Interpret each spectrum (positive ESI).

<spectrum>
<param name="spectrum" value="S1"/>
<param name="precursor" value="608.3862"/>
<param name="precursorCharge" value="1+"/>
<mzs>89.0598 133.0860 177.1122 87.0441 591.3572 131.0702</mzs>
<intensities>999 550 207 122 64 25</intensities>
<label>"C4H9O2+" "C6H13O3+" "C8H17O4+" "C4H7O2+" "" ""</label>
</spectrum>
Formula C26H54O14, ion [M+NH4]+. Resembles HO-PEG13-OH (OCCOCCOCCOCCOCCOCCOCCOCCOCCOCCOCCOCCOCCO) but not peak for peak; possibly an isomer. Retention time: 149 s.

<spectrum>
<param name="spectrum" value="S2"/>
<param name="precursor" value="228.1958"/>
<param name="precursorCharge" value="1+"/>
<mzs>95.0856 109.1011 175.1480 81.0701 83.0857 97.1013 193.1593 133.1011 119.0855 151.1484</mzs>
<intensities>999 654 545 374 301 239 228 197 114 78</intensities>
<label>"C7H11+" "C8H13+" "C13H19+ loss of 2 H2O + NH3" "C6H9+" "C6H11+" "C7H13+" "C13H21O+ loss of H2O + NH3" "C10H13+ loss of C3H13NO2" "C9H11+" "C11H19+ loss of C2H7NO2"</label>
</spectrum>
Composition C13H26NO2+; not identified further. Class: Fatty Acyls. Retention time: 246 s.

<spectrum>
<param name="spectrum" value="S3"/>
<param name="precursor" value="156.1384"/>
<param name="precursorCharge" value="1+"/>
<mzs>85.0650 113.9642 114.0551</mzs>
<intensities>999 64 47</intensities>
<label>"C5H9O+ loss of C4H9N" "" ""</label>
</spectrum>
Composition C9H18NO+; not identified further. Retention time: 172 s.

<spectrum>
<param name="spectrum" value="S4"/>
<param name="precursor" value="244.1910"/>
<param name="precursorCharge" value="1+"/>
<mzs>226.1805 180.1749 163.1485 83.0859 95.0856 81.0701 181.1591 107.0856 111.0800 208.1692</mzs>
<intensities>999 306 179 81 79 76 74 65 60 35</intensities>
<label>"C13H24NO2+ loss of H2O" "C12H22N+ loss of CH2O2 + H2O" "C12H19+ loss of CH7NO3" "C6H11+" "C7H11+" "C6H9+" "C12H21O+ loss of CH5NO2" "C8H11+" "C7H11O+" ""</label>
</spectrum>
Ion C13H26NO3+, likely [M+H]+ of C13H25NO3; structure open. Class: Fatty Acyls. Retention time: 223 s.
Chance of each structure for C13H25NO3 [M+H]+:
13-amino-13-oxotridecanoic acid, NC(=O)CCCCCCCCCCCC(=O)O (in silico) 21%
not listed 79%

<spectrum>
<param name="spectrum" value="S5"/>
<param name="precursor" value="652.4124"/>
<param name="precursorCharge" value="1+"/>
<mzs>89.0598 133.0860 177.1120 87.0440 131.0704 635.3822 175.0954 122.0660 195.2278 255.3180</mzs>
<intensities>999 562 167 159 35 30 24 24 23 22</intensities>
<label>"C4H9O2+" "C6H13O3+" "C8H17O4+" "C4H7O2+" "C6H11O3+" "" "" "" "" ""</label>
</spectrum>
Level 3: C28H58O15 | [M+NH4]+ | HO-PEG14-OH or isomer | OCCOCCOCCOCCOCCOCCOCCOCCOCCOCCOCCOCCOCCOCCO. Retention time: 153 s.

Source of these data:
Acquired on: Q-Exactive
Run type: blank
Dataset: Corn Time Laps II
Tags: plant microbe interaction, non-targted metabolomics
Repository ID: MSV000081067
